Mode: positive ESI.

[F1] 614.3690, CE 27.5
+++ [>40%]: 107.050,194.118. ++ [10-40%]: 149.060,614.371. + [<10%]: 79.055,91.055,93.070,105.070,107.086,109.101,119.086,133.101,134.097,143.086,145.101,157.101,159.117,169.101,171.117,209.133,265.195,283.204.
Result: Composition C35H52NO8+; not identified further. (p = 1.00).
Assigned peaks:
  79.055 C6H7+
  107.050 C7H7O+
  107.086 C8H11+
  109.101 C8H13+
  119.086 C9H11+
  149.060 C9H9O2+
  157.101 C12H13+
  171.117 C13H15+
  194.118 C11H16NO2+
  614.371 C35H52NO8+ precursor

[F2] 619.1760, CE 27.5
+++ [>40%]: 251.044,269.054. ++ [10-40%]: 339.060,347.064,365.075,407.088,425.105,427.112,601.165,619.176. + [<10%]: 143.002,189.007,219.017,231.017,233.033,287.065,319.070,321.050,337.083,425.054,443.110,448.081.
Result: Unknown.

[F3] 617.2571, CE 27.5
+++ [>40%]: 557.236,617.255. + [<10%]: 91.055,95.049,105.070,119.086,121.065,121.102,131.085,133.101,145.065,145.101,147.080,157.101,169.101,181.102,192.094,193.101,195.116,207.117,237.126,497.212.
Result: Likely formula C30H42O12 ([M+Na]+, ion C30H42NaO12+). (p = 0.94).
Assigned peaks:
  105.070 C8H9+
  121.102 C9H13+
  207.117 C16H15+
  557.236 C28H38NaO10+ (loss of C2H4O2)
  617.255 C30H42NaO12+ precursor

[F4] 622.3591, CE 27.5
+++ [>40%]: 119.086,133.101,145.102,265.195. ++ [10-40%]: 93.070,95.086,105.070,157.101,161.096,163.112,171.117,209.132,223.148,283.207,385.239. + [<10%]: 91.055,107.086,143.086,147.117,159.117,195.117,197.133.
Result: Likely formula C33H48O10 ([M+NH4]+, ion C33H52NO10+). (p = 0.99).
Assigned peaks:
  91.055 C7H7+
  93.070 C7H9+
  95.086 C7H11+
  105.070 C8H9+
  107.086 C8H11+
  119.086 C9H11+
  133.101 C10H13+
  143.086 C11H11+
  145.102 C11H13+
  147.117 C11H15+
  157.101 C12H13+
  159.117 C12H15+
  161.096 C11H13O+
  163.112 C11H15O+
  171.117 C13H15+
  195.117 C15H15+
  197.133 C15H17+
  209.132 C16H17+
  223.148 C17H19+
  265.195 C20H25+
  283.207 C20H27O+
  385.239 C24H33O4+

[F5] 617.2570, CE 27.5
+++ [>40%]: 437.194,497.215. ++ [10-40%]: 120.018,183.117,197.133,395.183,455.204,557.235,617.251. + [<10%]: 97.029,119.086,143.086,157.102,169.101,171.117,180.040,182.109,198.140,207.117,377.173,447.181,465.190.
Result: Likely formula C30H42O12 ([M+Na]+, ion C30H42NaO12+). (p = 0.98).
Assigned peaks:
  97.029 C5H5O2+
  119.086 C9H11+
  157.102 C12H13+
  169.101 C13H13+
  171.117 C13H15+
  183.117 C14H15+
  197.133 C15H17+
  377.173 C22H26NaO4+
  395.183 C22H28NaO5+
  437.194 C24H30NaO6+
  455.204 C24H32NaO7+
  497.215 C26H34NaO8+
  557.235 C28H38NaO10+ (loss of C2H4O2)
  617.251 C30H42NaO12+ precursor

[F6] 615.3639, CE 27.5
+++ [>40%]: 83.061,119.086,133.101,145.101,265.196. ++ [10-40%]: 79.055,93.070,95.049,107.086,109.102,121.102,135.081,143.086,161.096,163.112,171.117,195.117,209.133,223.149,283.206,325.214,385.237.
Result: Composition C34H51N2O8+; not identified further. (p = 0.91).
Assigned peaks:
  79.055 C6H7+
  83.061 C4H7N2+
  93.070 C7H9+
  95.049 C6H7O+
  107.086 C8H11+
  109.102 C8H13+
  119.086 C9H11+
  121.102 C9H13+
  133.101 C10H13+
  135.081 C9H11O+
  143.086 C11H11+
  145.101 C11H13+
  161.096 C11H13O+
  163.112 C11H15O+
  171.117 C13H15+
  195.117 C15H15+
  209.133 C16H17+
  223.149 C17H19+
  265.196 C20H25+
  283.206 C20H27O+
  385.237 C24H33O4+

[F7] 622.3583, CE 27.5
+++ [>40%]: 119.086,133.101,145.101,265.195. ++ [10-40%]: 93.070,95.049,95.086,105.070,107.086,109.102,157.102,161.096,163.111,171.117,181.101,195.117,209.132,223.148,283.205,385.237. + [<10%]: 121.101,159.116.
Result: Likely formula C33H48O10 ([M+NH4]+, ion C33H52NO10+). (p = 1.00).
Assigned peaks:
  93.070 C7H9+
  95.049 C6H7O+
  95.086 C7H11+
  105.070 C8H9+
  107.086 C8H11+
  109.102 C8H13+
  119.086 C9H11+
  121.101 C9H13+
  133.101 C10H13+
  145.101 C11H13+
  157.102 C12H13+
  159.116 C12H15+
  161.096 C11H13O+
  163.111 C11H15O+
  171.117 C13H15+
  181.101 C14H13+
  195.117 C15H15+
  209.132 C16H17+
  223.148 C17H19+
  265.195 C20H25+
  283.205 C20H27O+
  385.237 C24H33O4+

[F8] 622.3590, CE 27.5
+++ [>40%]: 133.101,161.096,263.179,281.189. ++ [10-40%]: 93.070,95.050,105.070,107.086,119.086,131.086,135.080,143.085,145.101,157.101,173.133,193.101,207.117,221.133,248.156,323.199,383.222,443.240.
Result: C33H48O10, [M+NH4]+, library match (level 2). SMILES C=C1C(OC(C)=O)CCC2(C)C(OC(C)=O)C(OC(C)=O)C3=C(C)CC(OC(=O)C(C)CC)C(C(OC(C)=O)C12)C3(C)C.
Assigned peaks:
  93.070 C7H9+
  95.050 C6H7O+
  105.070 C8H9+
  107.086 C8H11+
  119.086 C9H11+
  131.086 C10H11+
  133.101 C10H13+
  135.080 C9H11O+
  143.085 C11H11+
  145.101 C11H13+
  157.101 C12H13+
  161.096 C11H13O+
  173.133 C13H17+
  193.101 C15H13+
  207.117 C16H15+
  221.133 C17H17+
  248.156 C19H20+•
  263.179 C20H23+
  281.189 C20H25O+
  383.222 C24H31O4+

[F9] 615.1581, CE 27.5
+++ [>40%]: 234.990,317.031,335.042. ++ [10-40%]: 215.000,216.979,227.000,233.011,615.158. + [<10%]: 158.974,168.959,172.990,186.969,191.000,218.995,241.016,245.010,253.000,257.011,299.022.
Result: No confident match or formula.

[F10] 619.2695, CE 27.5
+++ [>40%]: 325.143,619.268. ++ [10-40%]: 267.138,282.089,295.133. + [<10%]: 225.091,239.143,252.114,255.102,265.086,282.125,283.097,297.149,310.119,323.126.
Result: Unassigned.

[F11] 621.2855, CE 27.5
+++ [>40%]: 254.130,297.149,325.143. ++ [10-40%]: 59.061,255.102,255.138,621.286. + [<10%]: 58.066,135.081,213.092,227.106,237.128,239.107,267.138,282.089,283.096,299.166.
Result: Unassigned.

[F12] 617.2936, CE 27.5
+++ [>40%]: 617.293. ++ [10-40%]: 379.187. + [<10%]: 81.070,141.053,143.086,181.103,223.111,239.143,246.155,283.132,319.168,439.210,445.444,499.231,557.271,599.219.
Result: Likely formula C31H46O11 ([M+Na]+, ion C31H46NaO11+). Likely class: Prenol lipids. (p = 0.98).
Assigned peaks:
  81.070 C6H9+
  141.053 C5H10NaO3+
  143.086 C11H11+
  239.143 C17H19O+
  283.132 C18H19O3+
  319.168 C20H24NaO2+
  379.187 C22H28NaO4+
  439.210 C24H32NaO6+
  499.231 C26H36NaO8+
  557.271 C29H42NaO9+ (loss of C2H4O2)
  617.293 C31H46NaO11+ precursor

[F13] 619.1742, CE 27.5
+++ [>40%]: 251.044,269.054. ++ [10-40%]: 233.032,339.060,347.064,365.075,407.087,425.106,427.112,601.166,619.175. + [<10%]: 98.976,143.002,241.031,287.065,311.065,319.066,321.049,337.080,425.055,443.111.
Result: C22H27ClF3N10O6+ fits the precursor and fragments; [M+H]+ of C22H26ClF3N10O6. Structure not assigned.
Assigned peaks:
  425.055 C11H12ClF2N8O6+
  601.166 C22H25ClF3N10O5+ (loss of H2O)
  619.175 C22H27ClF3N10O6+ precursor

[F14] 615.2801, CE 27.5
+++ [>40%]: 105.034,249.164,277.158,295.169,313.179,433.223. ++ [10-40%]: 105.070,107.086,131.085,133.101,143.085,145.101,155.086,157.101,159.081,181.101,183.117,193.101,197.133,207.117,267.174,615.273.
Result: Likely formula C33H42O11 ([M+H]+, ion C33H43O11+). Likely class: Prenol lipids. (p = 0.91).
Assigned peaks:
  105.034 C7H5O+
  105.070 C8H9+
  107.086 C8H11+
  131.085 C10H11+
  133.101 C10H13+
  143.085 C11H11+
  145.101 C11H13+
  155.086 C12H11+
  157.101 C12H13+
  159.081 C11H11O+
  181.101 C14H13+
  183.117 C14H15+
  193.101 C15H13+
  197.133 C15H17+
  207.117 C16H15+
  249.164 C19H21+
  267.174 C19H23O+
  295.169 C20H23O2+
  433.223 C24H33O7+

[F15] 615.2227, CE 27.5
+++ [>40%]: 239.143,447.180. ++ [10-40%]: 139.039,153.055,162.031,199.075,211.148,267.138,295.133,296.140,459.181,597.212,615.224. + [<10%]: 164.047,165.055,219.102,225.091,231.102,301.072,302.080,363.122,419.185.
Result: Best ion formula, uncertain: C35H35O10+. (p = 0.79).
Assigned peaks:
  139.039 C7H7O3+
  153.055 C8H9O3+
  162.031 C9H6O3+•
  165.055 C9H9O3+
  199.075 C13H11O2+
  211.148 C16H19+
  219.102 C13H15O3+
  225.091 C15H13O2+
  231.102 C14H15O3+
  239.143 C17H19O+
  267.138 C18H19O2+
  295.133 C19H19O3+
  296.140 C19H20O3+•
  301.072 C16H13O6+
  363.122 C22H19O5+
  419.185 C26H27O5+
  447.180 C27H27O6+
  459.181 C28H27O6+
  597.212 C35H33O9+ (loss of H2O)
  615.224 C35H35O10+ precursor

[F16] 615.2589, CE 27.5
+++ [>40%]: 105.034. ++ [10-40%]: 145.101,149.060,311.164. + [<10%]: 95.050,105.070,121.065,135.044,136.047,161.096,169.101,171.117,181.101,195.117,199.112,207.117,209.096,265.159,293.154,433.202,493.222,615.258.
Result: Composition C36H39O9+; not identified further. (p = 0.98).
Assigned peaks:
  95.050 C6H7O+
  105.034 C7H5O+
  105.070 C8H9+
  121.065 C8H9O+
  135.044 C8H7O2+
  145.101 C11H13+
  149.060 C9H9O2+
  169.101 C13H13+
  171.117 C13H15+
  195.117 C15H15+
  199.112 C14H15O+
  207.117 C16H15+
  209.096 C15H13O+
  265.159 C19H21O+
  293.154 C20H21O2+
  311.164 C20H23O3+
  433.202 C27H29O5+
  493.222 C29H33O7+
  615.258 C36H39O9+ precursor

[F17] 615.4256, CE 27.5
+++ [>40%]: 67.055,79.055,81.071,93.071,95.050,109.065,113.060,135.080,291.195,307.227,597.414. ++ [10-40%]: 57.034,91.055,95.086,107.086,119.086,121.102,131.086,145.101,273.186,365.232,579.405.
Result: Likely formula C37H58O7 ([M+H]+, ion C37H59O7+). (p = 0.78).
Assigned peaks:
  57.034 C3H5O+
  67.055 C5H7+
  79.055 C6H7+
  81.071 C6H9+
  91.055 C7H7+
  93.071 C7H9+
  95.050 C6H7O+
  95.086 C7H11+
  107.086 C8H11+
  109.065 C7H9O+
  113.060 C6H9O2+
  119.086 C9H11+
  121.102 C9H13+
  131.086 C10H11+
  135.080 C9H11O+
  145.101 C11H13+
  273.186 C18H25O2+
  291.195 C18H27O3+
  307.227 C19H31O3+
  365.232 C21H33O5+
  579.405 C37H55O5+ (loss of 2 H2O)
  597.414 C37H57O6+ (loss of H2O)

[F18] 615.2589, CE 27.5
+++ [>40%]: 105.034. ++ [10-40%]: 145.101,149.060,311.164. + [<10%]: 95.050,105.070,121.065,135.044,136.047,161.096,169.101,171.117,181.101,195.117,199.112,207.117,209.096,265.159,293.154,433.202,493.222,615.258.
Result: Composition C36H39O9+; not identified further. (p = 0.98).
Assigned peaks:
  95.050 C6H7O+
  105.034 C7H5O+
  105.070 C8H9+
  121.065 C8H9O+
  135.044 C8H7O2+
  145.101 C11H13+
  149.060 C9H9O2+
  169.101 C13H13+
  171.117 C13H15+
  195.117 C15H15+
  199.112 C14H15O+
  207.117 C16H15+
  209.096 C15H13O+
  265.159 C19H21O+
  293.154 C20H21O2+
  311.164 C20H23O3+
  433.202 C27H29O5+
  493.222 C29H33O7+
  615.258 C36H39O9+ precursor

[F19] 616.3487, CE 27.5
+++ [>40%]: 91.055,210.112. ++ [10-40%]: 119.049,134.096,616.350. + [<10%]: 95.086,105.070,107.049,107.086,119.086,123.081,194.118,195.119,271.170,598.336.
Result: Formula only (level 4): ion C34H50NO9+; adduct uncertain.
Assigned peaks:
  91.055 C7H7+
  95.086 C7H11+
  105.070 C8H9+
  107.049 C7H7O+
  107.086 C8H11+
  119.049 C8H7O+
  119.086 C9H11+
  123.081 C8H11O+
  134.096 C9H12N+
  194.118 C11H16NO2+
  210.112 C11H16NO3+
  271.170 C18H23O2+
  616.350 C34H50NO9+ precursor

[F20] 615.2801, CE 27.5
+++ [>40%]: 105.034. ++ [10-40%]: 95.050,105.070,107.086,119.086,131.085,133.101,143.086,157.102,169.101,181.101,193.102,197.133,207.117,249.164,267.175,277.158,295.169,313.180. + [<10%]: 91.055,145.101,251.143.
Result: Likely formula C33H42O11 ([M+H]+, ion C33H43O11+). Likely class: Prenol lipids. (p = 0.92).
Assigned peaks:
  91.055 C7H7+
  95.050 C6H7O+
  105.034 C7H5O+
  105.070 C8H9+
  107.086 C8H11+
  119.086 C9H11+
  131.085 C10H11+
  133.101 C10H13+
  143.086 C11H11+
  145.101 C11H13+
  157.102 C12H13+
  169.101 C13H13+
  181.101 C14H13+
  193.102 C15H13+
  197.133 C15H17+
  207.117 C16H15+
  249.164 C19H21+
  251.143 C18H19O+
  267.175 C19H23O+
  277.158 C20H21O+
  295.169 C20H23O2+
  313.180 C20H25O3+

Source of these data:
Study organism: Taxus wallichiana var. chinensis
MS platform: Q Exactive
Study: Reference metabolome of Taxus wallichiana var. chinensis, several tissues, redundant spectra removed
